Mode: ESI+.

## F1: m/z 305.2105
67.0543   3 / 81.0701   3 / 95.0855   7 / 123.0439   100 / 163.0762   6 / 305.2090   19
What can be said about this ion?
Composition C19H29O3+; not identified further. Class: Phenols. (p = 0.95). RT = 5.7 min.
Peak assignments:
- 305.2090 = C19H29O3+ precursor
- 163.0762 = C10H11O2+
- 123.0439 = C7H7O2+
- 95.0855 = C7H11+

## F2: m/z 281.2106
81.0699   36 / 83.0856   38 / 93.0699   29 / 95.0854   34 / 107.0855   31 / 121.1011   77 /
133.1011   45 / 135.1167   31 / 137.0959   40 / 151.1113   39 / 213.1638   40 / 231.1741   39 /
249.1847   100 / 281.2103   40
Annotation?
Composition C17H29O3+; not identified further. (p = 1.00). RT = 6.1 min.
Peak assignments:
- 281.2103 = C17H29O3+ precursor
- 249.1847 = C16H25O2+
- 231.1741 = C16H23O+
- 213.1638 = C16H21+
- 151.1113 = C10H15O+
- 137.0959 = C9H13O+
- 135.1167 = C10H15+
- 133.1011 = C10H13+
- 121.1011 = C9H13+
- 107.0855 = C8H11+
- 95.0854 = C7H11+
- 93.0699 = C7H9+
- 83.0856 = C6H11+
- 81.0699 = C6H9+

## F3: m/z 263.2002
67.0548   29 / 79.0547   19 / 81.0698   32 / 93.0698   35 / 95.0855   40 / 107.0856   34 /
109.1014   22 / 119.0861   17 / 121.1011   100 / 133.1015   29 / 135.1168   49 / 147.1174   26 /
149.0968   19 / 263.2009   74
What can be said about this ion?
Composition C17H27O2+; not identified further. (p = 1.00). RT = 5.2 min.
Peak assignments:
- 263.2009 = C17H27O2+ precursor
- 149.0968 = C10H13O+
- 147.1174 = C11H15+
- 135.1168 = C10H15+
- 133.1015 = C10H13+
- 121.1011 = C9H13+
- 119.0861 = C9H11+
- 109.1014 = C8H13+
- 107.0856 = C8H11+
- 95.0855 = C7H11+
- 93.0698 = C7H9+
- 81.0698 = C6H9+
- 79.0547 = C6H7+
- 67.0548 = C5H7+

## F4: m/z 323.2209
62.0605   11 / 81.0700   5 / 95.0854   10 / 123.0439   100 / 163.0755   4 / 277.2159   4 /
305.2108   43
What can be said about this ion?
C19H31O4+; most likely C19H30O4 as [M+H]+. No structure assigned. (p = 0.96). RT = 5.7 min.
Possible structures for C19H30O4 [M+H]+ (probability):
- O=C(O)CCCCCCCCCCCCc1cc(O)cc(O)c1 (in silico), p=17%
- something else, p=83%
Peak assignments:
- 305.2108 = C19H29O3+
- 277.2159 = C18H29O2+
- 123.0439 = C7H7O2+
- 95.0854 = C7H11+
- 81.0700 = C6H9+

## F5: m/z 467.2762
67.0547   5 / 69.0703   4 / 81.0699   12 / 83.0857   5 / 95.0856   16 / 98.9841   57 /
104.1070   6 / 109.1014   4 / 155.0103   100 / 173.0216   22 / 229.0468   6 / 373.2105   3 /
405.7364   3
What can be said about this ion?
C22H44O8P+; most likely C22H43O8P as [M+H]+. No structure assigned. Class: Glycerophospholipids. (p = 0.93). RT = 6.1 min.
Peak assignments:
- 229.0468 = C6H14O7P+
- 173.0216 = C3H10O6P+
- 155.0103 = C3H8O5P+
- 98.9841 = H4O4P+
- 95.0856 = C7H11+
- 83.0857 = C6H11+
- 81.0699 = C6H9+
- 67.0547 = C5H7+

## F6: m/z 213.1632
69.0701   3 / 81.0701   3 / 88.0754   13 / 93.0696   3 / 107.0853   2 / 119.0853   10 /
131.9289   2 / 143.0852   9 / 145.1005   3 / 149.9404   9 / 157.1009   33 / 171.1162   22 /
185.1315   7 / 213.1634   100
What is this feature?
Composition C16H21+; not identified further. (p = 0.99). RT = 5.8 min.
Peak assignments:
- 213.1634 = C16H21+ precursor
- 185.1315 = C14H17+
- 171.1162 = C13H15+
- 157.1009 = C12H13+
- 145.1005 = C11H13+
- 143.0852 = C11H11+
- 119.0853 = C9H11+
- 107.0853 = C8H11+
- 93.0696 = C7H9+
- 81.0701 = C6H9+
- 69.0701 = C5H9+

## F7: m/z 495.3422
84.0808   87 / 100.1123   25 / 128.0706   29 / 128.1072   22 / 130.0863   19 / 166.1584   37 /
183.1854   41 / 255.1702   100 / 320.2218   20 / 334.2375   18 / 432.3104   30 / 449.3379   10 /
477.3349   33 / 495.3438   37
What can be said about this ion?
Composition C27H47N2O6+; not identified further. Class: Carboxylic acids and derivatives. (p = 0.93). RT = 5.1 min.
Peak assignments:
- 495.3438 = C27H47N2O6+ precursor
- 449.3379 = C26H45N2O4+
- 432.3104 = C26H42NO4+
- 334.2375 = C20H32NO3+
- 320.2218 = C19H30NO3+
- 255.1702 = C13H23N2O3+
- 183.1854 = C11H23N2+
- 166.1584 = C11H20N+
- 130.0863 = C6H12NO2+
- 128.1072 = C7H14NO+
- 128.0706 = C6H10NO2+
- 100.1123 = C6H14N+
- 84.0808 = C5H10N+

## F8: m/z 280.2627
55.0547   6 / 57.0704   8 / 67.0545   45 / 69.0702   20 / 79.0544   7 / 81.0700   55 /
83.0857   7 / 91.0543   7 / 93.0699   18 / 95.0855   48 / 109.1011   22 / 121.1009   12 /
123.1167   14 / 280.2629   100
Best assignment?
Composition C18H34NO+; not identified further. (p = 0.99). RT = 5.7 min.
Peak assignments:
- 280.2629 = C18H34NO+ precursor
- 123.1167 = C9H15+
- 121.1009 = C9H13+
- 109.1011 = C8H13+
- 95.0855 = C7H11+
- 93.0699 = C7H9+
- 91.0543 = C7H7+
- 83.0857 = C6H11+
- 81.0700 = C6H9+
- 79.0544 = C6H7+
- 69.0702 = C5H9+
- 67.0545 = C5H7+
- 57.0704 = C4H9+
- 55.0547 = C4H7+

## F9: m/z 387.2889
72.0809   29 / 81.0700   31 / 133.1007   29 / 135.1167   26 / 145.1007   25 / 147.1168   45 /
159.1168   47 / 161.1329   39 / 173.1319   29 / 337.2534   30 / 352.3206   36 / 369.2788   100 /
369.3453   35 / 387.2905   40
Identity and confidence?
Composition C25H39O3+; not identified further. Class: Steroids and steroid derivatives. (p = 1.00). RT = 5.3 min.
Peak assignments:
- 387.2905 = C25H39O3+ precursor
- 369.2788 = C25H37O2+
- 337.2534 = C24H33O+
- 173.1319 = C13H17+
- 161.1329 = C12H17+
- 159.1168 = C12H15+
- 147.1168 = C11H15+
- 145.1007 = C11H13+
- 135.1167 = C10H15+
- 133.1007 = C10H13+
- 81.0700 = C6H9+

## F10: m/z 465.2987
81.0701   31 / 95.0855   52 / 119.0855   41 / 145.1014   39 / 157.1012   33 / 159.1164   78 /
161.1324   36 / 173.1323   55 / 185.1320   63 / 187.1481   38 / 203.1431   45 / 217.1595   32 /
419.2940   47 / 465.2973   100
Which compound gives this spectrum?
Composition C30H41O4+; not identified further. (p = 0.98). RT = 5.4 min.
Peak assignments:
- 465.2973 = C30H41O4+ precursor
- 419.2940 = C29H39O2+
- 217.1595 = C15H21O+
- 203.1431 = C14H19O+
- 187.1481 = C14H19+
- 185.1320 = C14H17+
- 173.1323 = C13H17+
- 161.1324 = C12H17+
- 159.1164 = C12H15+
- 157.1012 = C12H13+
- 145.1014 = C11H13+
- 119.0855 = C9H11+
- 95.0855 = C7H11+
- 81.0701 = C6H9+

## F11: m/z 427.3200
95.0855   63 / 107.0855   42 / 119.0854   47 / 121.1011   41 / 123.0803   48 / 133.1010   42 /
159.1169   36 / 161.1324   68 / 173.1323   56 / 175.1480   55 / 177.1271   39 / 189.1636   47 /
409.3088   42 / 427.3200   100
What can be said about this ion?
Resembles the [M+H-H2O]+ spectrum of enoxolone (CC1(C(=O)O)CCC2(C)CCC3(C)C(=CC(=O)C4C5(C)CCC(O)C(C)(C)C5CCC43C)C2C1, m/z 453.3363); the precursor differs by -C2H2. That gives C28H43O3+. The formula is firmer than the structure. RT = 5.1 min.
Peak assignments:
- 427.3200 = C28H43O3+ precursor
- 409.3088 = C28H41O2+
- 189.1636 = C14H21+
- 175.1480 = C13H19+
- 173.1323 = C13H17+
- 161.1324 = C12H17+
- 159.1169 = C12H15+
- 133.1010 = C10H13+
- 123.0803 = C8H11O+
- 121.1011 = C9H13+
- 119.0854 = C9H11+
- 107.0855 = C8H11+
- 95.0855 = C7H11+

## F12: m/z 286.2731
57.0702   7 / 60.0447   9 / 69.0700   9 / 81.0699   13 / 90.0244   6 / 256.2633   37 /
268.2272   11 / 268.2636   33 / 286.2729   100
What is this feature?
Composition C17H36NO2+; not identified further. (p = 1.00). RT = 5.9 min.
Possible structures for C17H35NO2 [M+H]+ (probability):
- 3-dehydro-15-methylhexadecasphinganine, CC(C)CCCCCCCCCCCC(=O)C(N)CO, p=14%
- 2-amino-1-hydroxyheptadecan-3-one, CCCCCCCCCCCCCCC(=O)C(N)CO, p=4%
- something else, p=82%
Peak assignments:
- 286.2729 = C17H36NO2+ precursor
- 268.2636 = C17H34NO+
- 256.2633 = C16H34NO+
- 81.0699 = C6H9+
- 69.0700 = C5H9+
- 60.0447 = C2H6NO+
- 57.0702 = C4H9+

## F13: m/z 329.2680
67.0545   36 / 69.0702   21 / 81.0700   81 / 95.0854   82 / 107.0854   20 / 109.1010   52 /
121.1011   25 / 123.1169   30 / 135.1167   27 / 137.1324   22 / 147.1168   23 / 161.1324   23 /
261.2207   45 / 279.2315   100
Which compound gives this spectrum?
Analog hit: FA 18:1;O2 | [M+H]+ | delta +14.0157 | +CH2. Formula C19H36O4, [M+H]+. The link is tentative. RT = 6.2 min.
Peak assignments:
- 279.2315 = C18H31O2+
- 261.2207 = C18H29O+
- 161.1324 = C12H17+
- 147.1168 = C11H15+
- 137.1324 = C10H17+
- 135.1167 = C10H15+
- 123.1169 = C9H15+
- 121.1011 = C9H13+
- 109.1010 = C8H13+
- 107.0854 = C8H11+
- 95.0854 = C7H11+
- 81.0700 = C6H9+
- 69.0702 = C5H9+
- 67.0545 = C5H7+

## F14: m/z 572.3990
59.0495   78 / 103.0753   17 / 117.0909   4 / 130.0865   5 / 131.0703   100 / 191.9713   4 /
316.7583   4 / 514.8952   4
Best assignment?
C27H58NO11+; most likely C27H54O11 as [M+NH4]+. No structure assigned. (p = 0.99). RT = 5.0 min.
Possible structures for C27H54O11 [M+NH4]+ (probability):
- CC(O)COC(C)COC(C)COC(C)COC(C)COC(C)COC(C)COC(C)COC(C)C(=O)O (in silico), p=10%
- CC(O)COC(C)COC(C)COC(C)C(=O)OC(C)COC(C)COC(C)COC(C)COC(C)CO, p=8%
- CC(O)COC(C)COC(C)COC(C)COC(C)COC(C)COC(C)COC(C)COCCC(=O)O, p=7%
- something else, p=75%
Peak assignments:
- 131.0703 = C6H11O3+
- 103.0753 = C5H11O2+
- 59.0495 = C3H7O+

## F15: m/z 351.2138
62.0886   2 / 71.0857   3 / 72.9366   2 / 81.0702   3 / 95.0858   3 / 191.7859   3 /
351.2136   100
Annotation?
Composition C18H32NaO5+; not identified further. This ion alone may not settle the call. (p = 0.93). RT = 5.3 min.
Peak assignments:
- 351.2136 = C18H32NaO5+ precursor
- 95.0858 = C7H11+
- 81.0702 = C6H9+
- 71.0857 = C5H11+

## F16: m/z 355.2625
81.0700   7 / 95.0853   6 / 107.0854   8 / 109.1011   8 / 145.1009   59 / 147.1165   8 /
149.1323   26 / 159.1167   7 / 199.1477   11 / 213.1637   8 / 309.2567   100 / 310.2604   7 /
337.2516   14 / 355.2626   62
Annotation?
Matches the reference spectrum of 12-Ketolithocholic acid. Formula C24H38O4, ion [M+H-2H2O]+, structure CC(CCC(=O)O)C1CCC2C3CCC4CC(O)CCC4(C)C3CC(=O)C12C. Could also be CC(C=CC(=O)O)C1CCC2C3CCC4CC(O)CCC4(C)C3CC(O)C12C. Belongs to Lipids and lipid-like molecules > Steroids and steroid derivatives. RT = 6.4 min.
Peak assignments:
- 355.2626 = C24H35O2+ precursor
- 337.2516 = C24H33O+
- 309.2567 = C23H33+
- 213.1637 = C16H21+
- 199.1477 = C15H19+
- 159.1167 = C12H15+
- 149.1323 = C11H17+
- 147.1165 = C11H15+
- 145.1009 = C11H13+
- 109.1011 = C8H13+
- 107.0854 = C8H11+
- 95.0853 = C7H11+

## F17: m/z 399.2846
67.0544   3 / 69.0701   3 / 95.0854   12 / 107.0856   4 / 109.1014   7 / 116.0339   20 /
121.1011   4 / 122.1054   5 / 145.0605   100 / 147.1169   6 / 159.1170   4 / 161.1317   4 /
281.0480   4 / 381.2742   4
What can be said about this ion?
Composition C21H39N2O5+; not identified further. Class: Carboxylic acids and derivatives. (p = 0.92). RT = 6.0 min.
Peak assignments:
- 381.2742 = C21H37N2O4+
- 159.1170 = C12H15+
- 147.1169 = C11H15+
- 145.0605 = C5H9N2O3+
- 116.0339 = C4H6NO3+
- 109.1014 = C8H13+
- 107.0856 = C8H11+
- 95.0854 = C7H11+

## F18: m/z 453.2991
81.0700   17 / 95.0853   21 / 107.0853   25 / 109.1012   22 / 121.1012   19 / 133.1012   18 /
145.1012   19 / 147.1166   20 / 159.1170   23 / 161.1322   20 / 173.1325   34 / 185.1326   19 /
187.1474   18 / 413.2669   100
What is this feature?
Composition C29H41O4+; not identified further. This ion alone may not settle the call. (p = 0.95). RT = 5.1 min.
Peak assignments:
- 413.2669 = C26H37O4+
- 187.1474 = C14H19+
- 185.1326 = C14H17+
- 173.1325 = C13H17+
- 161.1322 = C12H17+
- 159.1170 = C12H15+
- 147.1166 = C11H15+
- 145.1012 = C11H13+
- 133.1012 = C10H13+
- 121.1012 = C9H13+
- 109.1012 = C8H13+
- 107.0853 = C8H11+
- 95.0853 = C7H11+
- 81.0700 = C6H9+

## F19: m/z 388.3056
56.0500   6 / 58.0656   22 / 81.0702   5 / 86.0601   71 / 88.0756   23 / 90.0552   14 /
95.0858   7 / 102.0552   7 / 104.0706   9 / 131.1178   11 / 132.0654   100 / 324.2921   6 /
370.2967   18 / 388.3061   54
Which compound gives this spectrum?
C21H42NO5+; most likely C21H41NO5 as [M+H]+. No structure assigned. (p = 0.83). RT = 5.6 min.
Peak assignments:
- 388.3061 = C21H42NO5+ precursor
- 132.0654 = C5H10NO3+
- 104.0706 = C4H10NO2+
- 102.0552 = C4H8NO2+
- 95.0858 = C7H11+
- 90.0552 = C3H8NO2+
- 88.0756 = C4H10NO+
- 86.0601 = C4H8NO+
- 81.0702 = C6H9+
- 58.0656 = C3H8N+
- 56.0500 = C3H6N+

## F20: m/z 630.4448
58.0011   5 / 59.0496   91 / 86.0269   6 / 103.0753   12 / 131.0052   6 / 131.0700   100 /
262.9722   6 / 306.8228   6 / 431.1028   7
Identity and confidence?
C30H64NO12+; most likely C30H60O12 as [M+NH4]+. No structure assigned. (p = 0.93). RT = 5.3 min.
Possible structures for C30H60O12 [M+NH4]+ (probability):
- CC(O)COC(C)COC(C)COC(C)COC(C)COC(C)COC(C)COC(C)COC(C)COC(C)C(=O)O (in silico), p=11%
- CC(O)COC(C)COC(C)COC(C)COC(C)COC(C)COC(C)COC(C)COC(C)COCCC(=O)O, p=4%
- something else, p=85%
Peak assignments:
- 131.0700 = C6H11O3+
- 103.0753 = C5H11O2+
- 59.0496 = C3H7O+

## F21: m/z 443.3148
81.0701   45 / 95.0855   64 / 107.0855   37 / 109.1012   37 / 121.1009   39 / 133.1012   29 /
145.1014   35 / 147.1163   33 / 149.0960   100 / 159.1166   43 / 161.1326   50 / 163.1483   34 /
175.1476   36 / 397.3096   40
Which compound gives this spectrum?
Composition C28H43O4+; not identified further. (p = 1.00). RT = 5.7 min.
Peak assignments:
- 397.3096 = C27H41O2+
- 175.1476 = C13H19+
- 163.1483 = C12H19+
- 161.1326 = C12H17+
- 159.1166 = C12H15+
- 149.0960 = C10H13O+
- 147.1163 = C11H15+
- 145.1014 = C11H13+
- 133.1012 = C10H13+
- 121.1009 = C9H13+
- 109.1012 = C8H13+
- 107.0855 = C8H11+
- 95.0855 = C7H11+
- 81.0701 = C6H9+

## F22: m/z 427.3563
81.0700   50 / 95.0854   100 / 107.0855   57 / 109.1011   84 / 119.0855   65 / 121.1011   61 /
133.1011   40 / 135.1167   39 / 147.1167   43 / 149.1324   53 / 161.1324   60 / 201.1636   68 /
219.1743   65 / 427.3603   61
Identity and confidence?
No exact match. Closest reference: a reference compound, CC(=CCCC(C)C1CCC2(C)C3=CCC4C(C)(C)C(=O)CCC4(C)C3CCC12C)C(=O)O ([M+H]+ 455.3520), shifted by -27.9949 (-CO). Formula C29H46O2, [M+H]+. The scaffold is a hypothesis. RT = 6.0 min.
Peak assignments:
- 427.3603 = C29H47O2+ precursor
- 219.1743 = C15H23O+
- 201.1636 = C15H21+
- 161.1324 = C12H17+
- 149.1324 = C11H17+
- 147.1167 = C11H15+
- 135.1167 = C10H15+
- 133.1011 = C10H13+
- 121.1011 = C9H13+
- 119.0855 = C9H11+
- 109.1011 = C8H13+
- 107.0855 = C8H11+
- 95.0854 = C7H11+
- 81.0700 = C6H9+

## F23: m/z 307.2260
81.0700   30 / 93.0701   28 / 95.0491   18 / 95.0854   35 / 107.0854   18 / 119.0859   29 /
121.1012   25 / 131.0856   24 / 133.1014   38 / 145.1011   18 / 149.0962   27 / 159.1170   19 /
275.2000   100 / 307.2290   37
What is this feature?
Composition C19H31O3+; not identified further. (p = 1.00). RT = 5.5 min.
Possible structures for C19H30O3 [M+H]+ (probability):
- CCC=CCC1C(=O)C=CC1CCCCCCCC(=O)OC, p=10%
- something else, p=90%
Peak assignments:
- 307.2290 = C19H31O3+ precursor
- 275.2000 = C18H27O2+
- 159.1170 = C12H15+
- 149.0962 = C10H13O+
- 145.1011 = C11H13+
- 133.1014 = C10H13+
- 131.0856 = C10H11+
- 121.1012 = C9H13+
- 119.0859 = C9H11+
- 107.0854 = C8H11+
- 95.0854 = C7H11+
- 95.0491 = C6H7O+
- 93.0701 = C7H9+
- 81.0700 = C6H9+

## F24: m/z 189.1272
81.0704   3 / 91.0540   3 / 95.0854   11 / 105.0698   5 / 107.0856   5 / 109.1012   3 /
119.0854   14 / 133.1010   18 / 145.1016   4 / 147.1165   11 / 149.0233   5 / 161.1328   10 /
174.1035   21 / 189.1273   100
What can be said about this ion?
Composition C13H17O+; not identified further. (p = 0.99). RT = 6.2 min.
Peak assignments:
- 189.1273 = C13H17O+ precursor
- 174.1035 = C12H14O+•
- 161.1328 = C12H17+
- 147.1165 = C11H15+
- 145.1016 = C11H13+
- 133.1010 = C10H13+
- 119.0854 = C9H11+
- 109.1012 = C8H13+
- 107.0856 = C8H11+
- 105.0698 = C8H9+
- 95.0854 = C7H11+
- 91.0540 = C7H7+
- 81.0704 = C6H9+

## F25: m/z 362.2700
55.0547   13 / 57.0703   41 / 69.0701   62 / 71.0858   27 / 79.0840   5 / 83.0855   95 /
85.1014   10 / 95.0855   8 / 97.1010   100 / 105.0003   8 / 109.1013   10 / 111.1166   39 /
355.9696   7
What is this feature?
Composition C19H40NO3S+; not identified further. Class: Carboxylic acids and derivatives. (p = 0.99). RT = 5.8 min.
Peak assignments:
- 111.1166 = C8H15+
- 109.1013 = C8H13+
- 105.0003 = C3H5O2S+
- 97.1010 = C7H13+
- 95.0855 = C7H11+
- 85.1014 = C6H13+
- 83.0855 = C6H11+
- 71.0858 = C5H11+
- 69.0701 = C5H9+
- 57.0703 = C4H9+
- 55.0547 = C4H7+

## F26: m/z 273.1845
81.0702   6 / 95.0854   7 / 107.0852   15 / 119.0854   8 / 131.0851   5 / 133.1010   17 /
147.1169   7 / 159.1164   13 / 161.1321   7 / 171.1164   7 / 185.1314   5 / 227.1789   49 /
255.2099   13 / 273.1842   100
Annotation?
Composition C18H25O2+; not identified further. (p = 1.00). RT = 5.4 min.
Peak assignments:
- 273.1842 = C18H25O2+ precursor
- 227.1789 = C17H23+
- 185.1314 = C14H17+
- 171.1164 = C13H15+
- 161.1321 = C12H17+
- 159.1164 = C12H15+
- 147.1169 = C11H15+
- 133.1010 = C10H13+
- 131.0851 = C10H11+
- 119.0854 = C9H11+
- 107.0852 = C8H11+
- 95.0854 = C7H11+
- 81.0702 = C6H9+

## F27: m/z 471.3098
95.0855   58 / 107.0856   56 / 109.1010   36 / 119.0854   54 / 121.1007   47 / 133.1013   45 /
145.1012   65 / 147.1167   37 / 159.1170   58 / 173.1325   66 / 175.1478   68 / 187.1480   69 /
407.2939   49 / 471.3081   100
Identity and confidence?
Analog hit: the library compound | CC1(C(=O)O)CCC2(C)CCC3(C)C(=C2C1)CC(=O)C1C2(C)CCC(=O)C(C)(C)C2CCC13C | [M+H]+ | delta +1.9793 | +O -CH2. Likely C29H42O5, observed as [M+H]+. The link is tentative. RT = 5.0 min.
Peak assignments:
- 471.3081 = C29H43O5+ precursor
- 187.1480 = C14H19+
- 175.1478 = C13H19+
- 173.1325 = C13H17+
- 159.1170 = C12H15+
- 147.1167 = C11H15+
- 145.1012 = C11H13+
- 133.1013 = C10H13+
- 121.1007 = C9H13+
- 119.0854 = C9H11+
- 109.1010 = C8H13+
- 107.0856 = C8H11+
- 95.0855 = C7H11+

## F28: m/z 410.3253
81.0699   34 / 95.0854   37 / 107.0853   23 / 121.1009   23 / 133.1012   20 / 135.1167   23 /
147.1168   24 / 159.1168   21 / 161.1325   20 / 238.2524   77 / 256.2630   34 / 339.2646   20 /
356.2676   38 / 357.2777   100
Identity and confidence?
Composition C24H44NO4+; not identified further. Class: Steroids and steroid derivatives. (p = 1.00). RT = 5.8 min.
Peak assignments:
- 357.2777 = C24H37O2+
- 256.2630 = C16H34NO+
- 238.2524 = C16H32N+
- 161.1325 = C12H17+
- 159.1168 = C12H15+
- 147.1168 = C11H15+
- 135.1167 = C10H15+
- 133.1012 = C10H13+
- 121.1009 = C9H13+
- 107.0853 = C8H11+
- 95.0854 = C7H11+
- 81.0699 = C6H9+

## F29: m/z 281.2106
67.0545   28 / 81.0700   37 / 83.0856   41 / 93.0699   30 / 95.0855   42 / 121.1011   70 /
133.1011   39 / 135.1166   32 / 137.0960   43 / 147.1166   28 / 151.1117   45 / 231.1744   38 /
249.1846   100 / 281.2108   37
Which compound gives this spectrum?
Composition C17H29O3+; not identified further. (p = 1.00). RT = 5.2 min.
Peak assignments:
- 281.2108 = C17H29O3+ precursor
- 249.1846 = C16H25O2+
- 231.1744 = C16H23O+
- 151.1117 = C10H15O+
- 147.1166 = C11H15+
- 137.0960 = C9H13O+
- 135.1166 = C10H15+
- 133.1011 = C10H13+
- 121.1011 = C9H13+
- 95.0855 = C7H11+
- 93.0699 = C7H9+
- 83.0856 = C6H11+
- 81.0700 = C6H9+
- 67.0545 = C5H7+

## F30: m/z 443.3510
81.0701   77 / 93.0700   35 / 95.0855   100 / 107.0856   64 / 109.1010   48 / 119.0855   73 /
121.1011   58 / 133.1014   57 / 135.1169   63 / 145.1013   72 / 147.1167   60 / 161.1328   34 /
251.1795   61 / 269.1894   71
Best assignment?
Composition C29H47O3+; not identified further. (p = 0.94). RT = 5.0 min.
Peak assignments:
- 269.1894 = C19H25O+
- 161.1328 = C12H17+
- 147.1167 = C11H15+
- 145.1013 = C11H13+
- 135.1169 = C10H15+
- 133.1014 = C10H13+
- 121.1011 = C9H13+
- 119.0855 = C9H11+
- 109.1010 = C8H13+
- 107.0856 = C8H11+
- 95.0855 = C7H11+
- 93.0700 = C7H9+
- 81.0701 = C6H9+

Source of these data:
Source: Mus musculus
Mass spectrometer: Q Exactive
Study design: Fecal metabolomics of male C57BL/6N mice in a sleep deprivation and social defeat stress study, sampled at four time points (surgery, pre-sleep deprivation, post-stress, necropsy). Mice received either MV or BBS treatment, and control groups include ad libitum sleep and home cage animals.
This injection: treatment: MV; strain: C57BL/6N; method: C18 reverse phase, positive mode, Q Exactive; time: post stress; sleep: sleep deprivation; material: stool; extract: methanol-water (1:1); latitude and longitude as deposited: 42.06 N, 87.67 W
Data set: ONR Primary - Stool
Tags: sleep, GNPS, ONR, Stool, Metabolomics
